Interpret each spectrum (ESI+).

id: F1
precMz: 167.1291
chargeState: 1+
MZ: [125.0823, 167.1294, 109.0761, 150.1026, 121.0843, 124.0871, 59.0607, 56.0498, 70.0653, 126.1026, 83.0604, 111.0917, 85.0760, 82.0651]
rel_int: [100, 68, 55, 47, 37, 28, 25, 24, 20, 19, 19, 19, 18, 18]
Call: The ion is C8H15N4+. (p = 0.98). It comes off at 268 s.
Peak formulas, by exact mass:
  56.0498: C3H6N+
  59.0607: C2H7N2+
  70.0653: C4H8N+ (loss of C4H7N3)
  82.0651: C5H8N+ (loss of C3H7N3)
  83.0604: C4H7N2+ (loss of C4H8N2)
  85.0760: C4H9N2+ (loss of C4H6N2)
  109.0761: C6H9N2+ (loss of C2H6N2)
  111.0917: C6H11N2+ (loss of C2H4N2)
  124.0871: C6H10N3+ (loss of C2H5N)
  125.0823: C5H9N4+ (loss of C3H6)
  126.1026: C6H12N3+ (loss of C2H3N)
  150.1026: C8H12N3+ (loss of NH3)
  167.1294: precursor

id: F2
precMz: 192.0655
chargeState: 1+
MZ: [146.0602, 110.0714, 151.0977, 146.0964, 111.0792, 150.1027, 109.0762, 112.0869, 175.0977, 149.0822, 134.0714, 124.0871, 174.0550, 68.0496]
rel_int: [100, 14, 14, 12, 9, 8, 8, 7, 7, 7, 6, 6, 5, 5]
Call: Likely formula C10H9NO3 ([M+H]+, ion C10H10NO3+). (p = 0.91). It comes off at 266 s.
Structure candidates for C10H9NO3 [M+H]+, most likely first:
  (2-oxo-2,3-dihydro-1H-indol-3-yl)acetic acid, O=C(O)CC1C(O)=Nc2ccccc21 0.24
  5-hydroxyindole-3-acetic acid, O=C(O)Cc1c[nH]c2ccc(O)cc12 0.08
  other 0.68
Peak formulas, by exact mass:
  68.0496: C4H6N+
  146.0602: C9H8NO+ (loss of CH2O2)
  174.0550: C10H8NO2+ (loss of H2O)

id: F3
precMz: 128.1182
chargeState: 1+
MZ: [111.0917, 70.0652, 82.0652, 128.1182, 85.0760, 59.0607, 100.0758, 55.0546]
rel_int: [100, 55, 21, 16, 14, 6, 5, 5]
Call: Likely formula C6H13N3 ([M+H]+, ion C6H14N3+). (p = 0.90). It comes off at 273 s.
Structure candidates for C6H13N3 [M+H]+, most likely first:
  2-(2-methyl-4,5-dihydroimidazol-1-yl)ethanamine, CC1=NCCN1CCN 0.23
  (2-methyl-1,4,5,6-tetrahydropyrimidin-6-yl)methanamine, CC1=NCCC(CN)N1 0.06
  2,6-dimethyl-1,4,5,6-tetrahydropyrimidin-4-amine, CC1=NC(N)CC(C)N1 0.04
  other 0.67
Peak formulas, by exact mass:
  55.0546: C4H7+ (loss of C2H7N3)
  59.0607: C2H7N2+ (loss of C4H7N)
  70.0652: C4H8N+ (loss of C2H6N2)
  82.0652: C5H8N+ (loss of CH6N2)
  85.0760: C4H9N2+ (loss of C2H5N)
  111.0917: C6H11N2+ (loss of NH3)
  128.1182: precursor

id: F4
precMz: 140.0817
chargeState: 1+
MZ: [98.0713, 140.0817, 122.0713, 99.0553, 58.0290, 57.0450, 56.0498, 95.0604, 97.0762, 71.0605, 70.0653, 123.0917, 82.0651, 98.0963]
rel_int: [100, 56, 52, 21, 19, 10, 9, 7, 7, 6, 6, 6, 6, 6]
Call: The ion is C6H10N3O+. (p = 0.99). It comes off at 270 s.
Peak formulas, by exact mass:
  56.0498: C3H6N+ (loss of C3H4N2O)
  57.0450: C2H5N2+ (loss of C4H5NO)
  58.0290: C2H4NO+ (loss of C4H6N2)
  70.0653: C4H8N+ (loss of C2H2N2O)
  71.0605: C3H7N2+ (loss of C3H3NO)
  82.0651: C5H8N+ (loss of CH2N2O)
  95.0604: C5H7N2+ (loss of CH3NO)
  97.0762: C5H9N2+ (loss of HNCO)
  98.0713: C4H8N3+ (loss of C2H2O)
  99.0553: C4H7N2O+ (loss of C2H3N)
  122.0713: C6H8N3+ (loss of H2O)
  140.0817: precursor

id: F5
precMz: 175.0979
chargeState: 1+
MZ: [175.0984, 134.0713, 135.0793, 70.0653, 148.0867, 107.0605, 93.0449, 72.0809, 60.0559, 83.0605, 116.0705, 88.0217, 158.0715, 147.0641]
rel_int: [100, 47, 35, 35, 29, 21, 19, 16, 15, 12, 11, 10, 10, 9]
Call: The ion is C9H11N4+. (p = 0.99). It comes off at 262 s.
Peak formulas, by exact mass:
  70.0653: C4H8N+
  83.0605: C4H7N2+ (loss of C5H4N2)
  93.0449: C5H5N2+ (loss of C4H6N2)
  107.0605: C6H7N2+ (loss of C3H4N2)
  134.0713: C7H8N3+ (loss of C2H3N)
  135.0793: C7H9N3+•
  148.0867: C8H10N3+ (loss of HCN)
  158.0715: C9H8N3+ (loss of NH3)
  175.0984: precursor

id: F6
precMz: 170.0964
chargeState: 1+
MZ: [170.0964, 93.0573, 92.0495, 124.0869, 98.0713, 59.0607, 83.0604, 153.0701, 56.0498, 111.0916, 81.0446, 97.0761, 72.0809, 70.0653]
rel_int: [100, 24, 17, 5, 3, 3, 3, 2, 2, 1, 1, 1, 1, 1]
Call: The ion is C12H12N+. Likely class: Benzene and substituted derivatives. (p = 1.00). It comes off at 273 s.
Peak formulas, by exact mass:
  56.0498: C3H6N+
  70.0653: C4H8N+
  92.0495: C6H6N+ (loss of C6H6)
  93.0573: C6H7N+•
  153.0701: C12H9+ (loss of NH3)
  170.0964: precursor

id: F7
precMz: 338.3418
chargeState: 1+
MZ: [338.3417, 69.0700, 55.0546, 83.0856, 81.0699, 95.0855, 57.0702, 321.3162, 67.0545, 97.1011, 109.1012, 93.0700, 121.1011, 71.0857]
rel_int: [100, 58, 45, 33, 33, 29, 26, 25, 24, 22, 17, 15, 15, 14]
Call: C22H43NO, [M+H]+: FA 22:1 amide or an isomer (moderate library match). Class: fatty acid amide. It comes off at 263 s.
Peak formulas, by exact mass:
  55.0546: C4H7+
  57.0702: C4H9+
  67.0545: C5H7+
  69.0700: C5H9+
  71.0857: C5H11+
  81.0699: C6H9+
  83.0856: C6H11+
  93.0700: C7H9+
  95.0855: C7H11+
  97.1011: C7H13+
  109.1012: C8H13+
  121.1011: C9H13+
  321.3162: C22H41O+ (loss of NH3)
  338.3417: precursor

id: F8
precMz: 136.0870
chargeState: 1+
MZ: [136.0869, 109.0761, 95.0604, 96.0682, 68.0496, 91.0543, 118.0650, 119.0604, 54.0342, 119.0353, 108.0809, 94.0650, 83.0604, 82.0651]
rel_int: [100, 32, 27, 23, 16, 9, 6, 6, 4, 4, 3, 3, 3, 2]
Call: The ion is C7H10N3+. (p = 1.00). It comes off at 272 s.
Peak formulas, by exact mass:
  54.0342: C3H4N+ (loss of C4H6N2)
  68.0496: C4H6N+ (loss of C3H4N2)
  82.0651: C5H8N+ (loss of C2H2N2)
  83.0604: C4H7N2+ (loss of C3H3N)
  94.0650: C6H8N+ (loss of CH2N2)
  95.0604: C5H7N2+ (loss of C2H3N)
  109.0761: C6H9N2+ (loss of HCN)
  119.0604: C7H7N2+ (loss of NH3)
  136.0869: precursor

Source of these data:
Source: Mus musculus
Acquired on: Q Exactive
Method: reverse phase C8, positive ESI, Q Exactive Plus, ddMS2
Time: 12 days post infection
Material: colon contents
Treatment: uninfected control
Data set: Mice GIMap Large-Intestine Positive
Accession: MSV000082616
